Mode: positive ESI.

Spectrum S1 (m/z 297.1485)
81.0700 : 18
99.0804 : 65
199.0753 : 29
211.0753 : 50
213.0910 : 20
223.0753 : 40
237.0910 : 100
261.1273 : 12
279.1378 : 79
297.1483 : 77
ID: Fragments: 279.1378 C19H19O2+, 237.0910 C16H13O2+. Composition C19H21O3+; not identified further. RT 245 s.

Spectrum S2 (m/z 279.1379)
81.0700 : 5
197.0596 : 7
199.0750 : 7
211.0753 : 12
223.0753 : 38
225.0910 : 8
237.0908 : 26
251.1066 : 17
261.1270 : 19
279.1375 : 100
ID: Main product ions: 261.1270 C19H17O+, 251.1066 C17H15O2+, 237.0908 C16H13O2+, 223.0753 C15H11O2+. Composition C19H19O2+; not identified further. RT 245 s.

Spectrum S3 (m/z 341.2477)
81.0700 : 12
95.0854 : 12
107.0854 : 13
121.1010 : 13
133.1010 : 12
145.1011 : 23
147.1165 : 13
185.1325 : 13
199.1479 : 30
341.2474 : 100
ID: Composition C23H33O2+; not identified further. RT 246 s.

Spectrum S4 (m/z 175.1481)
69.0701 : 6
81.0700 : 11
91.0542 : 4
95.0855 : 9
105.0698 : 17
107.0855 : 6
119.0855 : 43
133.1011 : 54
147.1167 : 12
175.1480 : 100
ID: Composition C13H19+; not identified further. RT 246 s.

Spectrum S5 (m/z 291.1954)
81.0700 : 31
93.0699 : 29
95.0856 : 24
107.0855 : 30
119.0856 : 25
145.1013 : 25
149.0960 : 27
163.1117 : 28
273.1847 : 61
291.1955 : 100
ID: Fragment formulas: 273.1847 C18H25O2+, 163.1117 C11H15O+, 149.0960 C10H13O+, 107.0855 C8H11+, 93.0699 C7H9+, 81.0700 C6H9+. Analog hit: Isopetasol | CC(C)=C1CC2(C)C(=CC1=O)CCC(O)C2C | [M+H]+ | delta +56.0262 | +C3H4O. Ion C18H27O3+, neutral C18H26O3. The link is tentative. RT 247 s.

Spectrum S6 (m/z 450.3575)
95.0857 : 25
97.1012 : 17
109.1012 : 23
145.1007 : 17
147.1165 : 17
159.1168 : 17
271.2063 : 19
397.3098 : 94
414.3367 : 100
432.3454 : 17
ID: Fragment formulas: 414.3367 C27H44NO2+, 397.3098 C27H41O2+, 95.0857 C7H11+. Composition C27H48NO4+; not identified further. Class: Steroids and steroid derivatives. RT 247 s.

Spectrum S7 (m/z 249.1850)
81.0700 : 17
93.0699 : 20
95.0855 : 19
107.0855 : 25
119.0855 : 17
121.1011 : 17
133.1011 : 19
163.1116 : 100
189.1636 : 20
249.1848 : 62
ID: Assigned ions: 189.1636 C14H21+, 163.1116 C11H15O+, 107.0855 C8H11+, 95.0855 C7H11+, 93.0699 C7H9+, 81.0700 C6H9+. Composition C16H25O2+; not identified further. RT 248 s.

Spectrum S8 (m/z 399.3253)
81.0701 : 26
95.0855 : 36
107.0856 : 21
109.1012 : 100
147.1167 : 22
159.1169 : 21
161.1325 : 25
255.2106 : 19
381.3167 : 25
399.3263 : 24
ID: Fragments: 161.1325 C12H17+, 159.1169 C12H15+, 109.1012 C8H13+, 107.0856 C8H11+, 95.0855 C7H11+, 81.0701 C6H9+. Composition C27H43O2+; not identified further. Class: Steroids and steroid derivatives. RT 250 s.

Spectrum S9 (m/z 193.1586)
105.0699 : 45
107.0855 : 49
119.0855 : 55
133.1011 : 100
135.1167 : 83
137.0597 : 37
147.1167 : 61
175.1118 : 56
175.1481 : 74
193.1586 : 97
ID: Main product ions: 175.1481 C13H19+, 119.0855 C9H11+, 107.0855 C8H11+, 105.0699 C8H9+. Composition C13H21O+; not identified further. RT 250 s.

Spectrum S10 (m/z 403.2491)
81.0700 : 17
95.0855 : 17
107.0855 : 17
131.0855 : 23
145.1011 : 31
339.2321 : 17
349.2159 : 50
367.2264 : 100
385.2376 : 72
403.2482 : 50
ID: Ion C24H35O5+, likely [M+H]+ of C24H34O5; structure open. Class: Steroids and steroid derivatives. RT 251 s.

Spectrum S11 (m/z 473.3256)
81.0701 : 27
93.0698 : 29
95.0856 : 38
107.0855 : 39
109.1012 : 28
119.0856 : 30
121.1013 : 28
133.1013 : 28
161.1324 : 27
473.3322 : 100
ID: Assigned ions: 119.0856 C9H11+, 107.0855 C8H11+, 95.0856 C7H11+, 93.0698 C7H9+. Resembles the [M+H-H2O]+ spectrum of alisol A 24-acetate (CC(=O)OC(C(O)CC(C)C1=C2CC(O)C3C4(C)CCC(=O)C(C)(C)C4CCC3(C)C2(C)CC1)C(C)(C)O, m/z 515.3731); the precursor differs by -C3H6. Ion formula C29H45O5+. The formula is firmer than the structure. RT 252 s.

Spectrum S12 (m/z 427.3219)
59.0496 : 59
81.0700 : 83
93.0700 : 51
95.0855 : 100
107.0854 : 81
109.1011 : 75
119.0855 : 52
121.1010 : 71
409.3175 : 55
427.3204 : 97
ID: Composition C28H43O3+; not identified further. RT 253 s.

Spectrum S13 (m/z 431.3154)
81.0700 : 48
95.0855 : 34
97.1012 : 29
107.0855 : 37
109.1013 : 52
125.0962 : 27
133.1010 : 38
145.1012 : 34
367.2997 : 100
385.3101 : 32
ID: Assigned ions: 367.2997 C26H39O+, 109.1013 C8H13+. Composition C27H43O4+; not identified further. RT 255 s.

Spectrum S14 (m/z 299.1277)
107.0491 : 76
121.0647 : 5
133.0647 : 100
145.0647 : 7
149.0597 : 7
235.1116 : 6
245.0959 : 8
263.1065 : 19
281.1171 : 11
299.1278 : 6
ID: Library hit: Enterolactone; C18H18O4; [M+H]+; O=C1OCC(Cc2cccc(O)c2)C1Cc1cccc(O)c1. Class: Lignans, neolignans and related compounds / Furanoid lignans. RT 256 s.

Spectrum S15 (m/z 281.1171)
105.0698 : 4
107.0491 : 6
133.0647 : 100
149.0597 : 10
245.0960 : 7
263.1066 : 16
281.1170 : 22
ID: Fragment formulas: 263.1066 C18H15O2+, 133.0647 C9H9O+. Composition C18H17O3+; not identified further. Class: Furanoid lignans. RT 256 s.
Possible structures for C18H18O4 [M+H-H2O]+ (probability): Enterolactone, O=C1OCC(Cc2cccc(O)c2)C1Cc1cccc(O)c1, p=0.30; something else, p=0.70

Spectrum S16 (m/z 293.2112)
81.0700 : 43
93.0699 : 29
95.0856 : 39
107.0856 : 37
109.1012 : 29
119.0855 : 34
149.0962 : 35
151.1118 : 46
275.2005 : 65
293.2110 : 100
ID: Fragment formulas: 275.2005 C18H27O2+, 151.1118 C10H15O+, 149.0962 C10H13O+, 107.0856 C8H11+, 95.0856 C7H11+, 81.0700 C6H9+. Composition C18H29O3+; not identified further. Class: Fatty Acyls. RT 257 s.

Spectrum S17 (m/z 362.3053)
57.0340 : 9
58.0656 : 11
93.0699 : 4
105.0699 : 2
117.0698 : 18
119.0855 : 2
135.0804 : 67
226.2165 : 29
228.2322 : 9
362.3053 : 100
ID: Fragments: 226.2165 C14H28NO+, 135.0804 C9H11O+, 117.0698 C9H9+. Composition C23H40NO2+; not identified further. Class: Benzene and substituted derivatives. RT 257 s.

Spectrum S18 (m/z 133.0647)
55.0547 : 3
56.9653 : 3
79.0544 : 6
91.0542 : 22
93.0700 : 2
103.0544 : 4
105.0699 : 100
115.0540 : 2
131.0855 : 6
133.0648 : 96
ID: Peaks explained: 105.0699 C8H9+, 91.0542 C7H7+, 79.0544 C6H7+. Composition C9H9O+; not identified further. RT 257 s.

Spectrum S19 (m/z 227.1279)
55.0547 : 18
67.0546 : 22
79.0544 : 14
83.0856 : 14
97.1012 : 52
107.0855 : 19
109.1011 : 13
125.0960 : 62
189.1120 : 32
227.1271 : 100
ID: Peaks explained: 189.1120 C9H17O4+, 125.0960 C8H13O+, 107.0855 C8H11+, 97.1012 C7H13+, 67.0546 C5H7+, 55.0547 C4H7+. Composition C12H19O4+; not identified further. RT 259 s.

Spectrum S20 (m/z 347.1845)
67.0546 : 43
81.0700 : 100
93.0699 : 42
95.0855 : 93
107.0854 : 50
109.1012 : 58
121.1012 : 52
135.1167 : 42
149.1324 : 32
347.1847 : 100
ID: Assigned ions: 109.1012 C8H13+, 95.0855 C7H11+, 81.0700 C6H9+. Composition C20H27O5+; not identified further. Class: Prenol lipids. RT 260 s.

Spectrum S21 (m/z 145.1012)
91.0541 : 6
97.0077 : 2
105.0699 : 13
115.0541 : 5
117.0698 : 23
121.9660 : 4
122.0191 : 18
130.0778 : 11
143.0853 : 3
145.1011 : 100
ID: Fragments: 117.0698 C9H9+, 105.0699 C8H9+. Composition C11H13+; not identified further. RT 260 s.
Possible structures for C11H14O [M+H-H2O]+ (probability): 4-methyl-1,2,3,4-tetrahydronaphthalen-1-ol, CC1CCC(O)c2ccccc21, p=0.04; 1-methyl-3,4-dihydro-2H-naphthalen-1-ol, CC1(O)CCCc2ccccc21, p=0.04; 2,2-dimethyl-1,3-dihydroinden-1-ol, CC1(C)Cc2ccccc2C1O, p=0.03; something else, p=0.89

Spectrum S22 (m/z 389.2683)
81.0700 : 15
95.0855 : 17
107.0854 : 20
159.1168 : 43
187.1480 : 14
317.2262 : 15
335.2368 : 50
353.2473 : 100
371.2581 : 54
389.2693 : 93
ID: Composition C24H37O4+; not identified further. Class: Steroids and steroid derivatives. RT 262 s.

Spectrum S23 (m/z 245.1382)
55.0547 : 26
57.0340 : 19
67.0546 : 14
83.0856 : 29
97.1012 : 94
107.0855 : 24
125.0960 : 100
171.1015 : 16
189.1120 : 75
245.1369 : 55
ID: Peaks explained: 189.1120 C9H17O4+, 125.0960 C8H13O+, 107.0855 C8H11+, 97.1012 C7H13+, 83.0856 C6H11+, 55.0547 C4H7+. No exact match. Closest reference: Diethyl 2-methyl-3-oxosuccinate, CCOC(=O)C(=O)C(C)C(=O)OCC ([M+H]+ 203.0914), shifted by +42.0470 (+C3H6). Formula C12H20O5, [M+H]+. The scaffold is a hypothesis. RT 263 s.

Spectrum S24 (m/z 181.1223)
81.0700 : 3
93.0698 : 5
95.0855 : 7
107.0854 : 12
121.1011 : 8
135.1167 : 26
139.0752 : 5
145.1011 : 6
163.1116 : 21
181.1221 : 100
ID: Fragment formulas: 163.1116 C11H15O+, 139.0752 C8H11O2+, 107.0854 C8H11+, 95.0855 C7H11+. Dihydroactinidiolide, C11H16O2, [M+H]+, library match (level 2). SMILES C1(C)(C)CCCC2(C)OC(=O)C=C12. (Organoheterocyclic compounds > Benzofurans). RT 265 s.

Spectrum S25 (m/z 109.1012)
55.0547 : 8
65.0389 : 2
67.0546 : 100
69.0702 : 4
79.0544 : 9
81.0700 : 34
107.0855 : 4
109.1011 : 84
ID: Composition C8H13+; not identified further. Possibly formed in the source. RT 265 s.

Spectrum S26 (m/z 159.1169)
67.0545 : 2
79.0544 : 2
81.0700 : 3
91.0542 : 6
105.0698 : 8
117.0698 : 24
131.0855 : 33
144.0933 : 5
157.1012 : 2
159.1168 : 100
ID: Assigned ions: 131.0855 C10H11+, 117.0698 C9H9+. Composition C12H15+; not identified further. Possibly formed in the source. RT 265 s.

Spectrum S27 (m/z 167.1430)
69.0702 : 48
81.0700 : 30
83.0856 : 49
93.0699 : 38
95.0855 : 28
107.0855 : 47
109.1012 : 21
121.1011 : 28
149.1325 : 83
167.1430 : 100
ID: Composition C11H19O+; not identified further. RT 266 s.

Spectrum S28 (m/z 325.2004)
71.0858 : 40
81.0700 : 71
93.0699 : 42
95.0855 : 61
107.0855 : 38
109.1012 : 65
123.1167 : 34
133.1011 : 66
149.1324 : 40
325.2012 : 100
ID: Assigned ions: 109.1012 C8H13+, 95.0855 C7H11+, 81.0700 C6H9+. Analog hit: FA 18:3;O2 | [M+H-H2O]+ | delta +31.9898 | +O2. Ion formula C18H29O5+. The formula is firmer than the structure. RT 267 s.

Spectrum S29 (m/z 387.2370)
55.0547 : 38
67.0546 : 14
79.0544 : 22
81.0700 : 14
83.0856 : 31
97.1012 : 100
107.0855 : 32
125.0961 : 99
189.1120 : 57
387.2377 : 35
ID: Main product ions: 189.1120 C9H17O4+, 125.0961 C8H13O+, 107.0855 C8H11+, 97.1012 C7H13+, 83.0856 C6H11+, 55.0547 C4H7+. Composition C20H35O7+; not identified further. RT 267 s.

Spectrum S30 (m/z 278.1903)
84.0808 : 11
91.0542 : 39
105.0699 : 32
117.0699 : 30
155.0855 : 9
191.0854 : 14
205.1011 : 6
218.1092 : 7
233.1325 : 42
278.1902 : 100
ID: The precursor loses C2H7N (dimethylamine or ethylamine) to 233.1325. Diagnostic: 91.0542 benzyl/tropylium. Neutral formula C20H23N ([M+H]+); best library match Amitriptyline, SMILES CN(C)CCC=C1c2ccccc2CCc2ccccc21. (Dibenzocycloheptenes). RT 269 s.

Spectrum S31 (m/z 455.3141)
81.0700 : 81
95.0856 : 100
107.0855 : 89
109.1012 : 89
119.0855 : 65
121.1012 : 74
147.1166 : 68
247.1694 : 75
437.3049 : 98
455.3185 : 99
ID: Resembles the [M+H-H2O]+ spectrum of enoxolone (CC1(C(=O)O)CCC2(C)CCC3(C)C(=CC(=O)C4C5(C)CCC(O)C(C)(C)C5CCC43C)C2C1, m/z 453.3363); the precursor differs by +O -CH2. That gives C29H43O4+. The scaffold is a hypothesis. RT 269 s.

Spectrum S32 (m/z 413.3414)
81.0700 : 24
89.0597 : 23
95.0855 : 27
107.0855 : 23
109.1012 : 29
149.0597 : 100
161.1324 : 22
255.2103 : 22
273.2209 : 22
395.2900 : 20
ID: Fragments: 149.0597 C9H9O2+, 109.1012 C8H13+, 95.0855 C7H11+. Composition C28H45O2+; not identified further. Class: Steroids and steroid derivatives. RT 269 s.

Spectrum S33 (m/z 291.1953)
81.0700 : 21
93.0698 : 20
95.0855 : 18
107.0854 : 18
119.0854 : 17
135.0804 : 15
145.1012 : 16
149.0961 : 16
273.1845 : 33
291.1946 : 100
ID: Peaks explained: 273.1845 C18H25O2+, 81.0700 C6H9+. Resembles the [M+H-2H2O]+ spectrum of FA 18:2;O3 (m/z 293.2111); the precursor differs by -H2. That gives C18H27O3+. The formula is firmer than the structure. RT 270 s.

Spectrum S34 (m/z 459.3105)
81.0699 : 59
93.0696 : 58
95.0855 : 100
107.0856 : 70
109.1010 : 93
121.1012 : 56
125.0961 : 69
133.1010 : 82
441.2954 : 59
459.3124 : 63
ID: Composition C28H43O5+; not identified further. This ion alone may not settle the call. RT 270 s.

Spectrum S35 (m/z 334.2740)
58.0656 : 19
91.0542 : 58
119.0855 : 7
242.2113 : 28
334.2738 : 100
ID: Main product ions: 242.2113 C14H28NO2+, 91.0542 C7H7+. Ion C21H36NO2+, likely [M]+ of C21H36NO2; structure open. Class: Benzene and substituted derivatives. RT 270 s.
Possible structures for C21H36NO2 [M]+ (probability): C[N+](C)(CCCCCCCCCCCC(=O)O)Cc1ccccc1 (in silico), p=0.20; something else, p=0.80

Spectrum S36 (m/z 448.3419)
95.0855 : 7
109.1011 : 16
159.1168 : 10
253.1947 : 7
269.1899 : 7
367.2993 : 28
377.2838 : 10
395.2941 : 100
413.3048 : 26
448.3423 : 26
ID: Fragment formulas: 413.3048 C27H41O3+, 395.2941 C27H39O2+, 367.2993 C26H39O+, 109.1011 C8H13+. Composition C27H46NO4+; not identified further. Class: Steroids and steroid derivatives. RT 270 s.

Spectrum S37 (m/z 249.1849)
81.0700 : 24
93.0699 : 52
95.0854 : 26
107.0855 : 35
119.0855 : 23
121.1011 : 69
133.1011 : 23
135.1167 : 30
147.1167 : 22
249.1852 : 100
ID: Composition C16H25O2+; not identified further. RT 271 s.

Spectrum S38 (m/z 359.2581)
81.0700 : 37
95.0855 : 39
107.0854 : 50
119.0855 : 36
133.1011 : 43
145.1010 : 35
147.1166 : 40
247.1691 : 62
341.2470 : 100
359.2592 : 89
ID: Fragments: 341.2470 C23H33O2+, 247.1691 C16H23O2+, 119.0855 C9H11+, 107.0854 C8H11+, 95.0855 C7H11+, 81.0700 C6H9+. Composition C23H35O3+; not identified further. RT 271 s.
Possible structures for C23H36O4 [M+H-H2O]+ (probability): CC(CCC(=O)O)C1CCC2C3CCC4CC(O)CCC4(C)C3CC3OC312, p=0.18; Nor-3k, 7a-COOH, CC(CC(=O)O)C1CCC2C3C(O)CC4CC(=O)CCC4(C)C3CCC12C, p=0.08; something else, p=0.74

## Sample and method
Source given for the study: environmental samples
Instrument: Q Exactive
Run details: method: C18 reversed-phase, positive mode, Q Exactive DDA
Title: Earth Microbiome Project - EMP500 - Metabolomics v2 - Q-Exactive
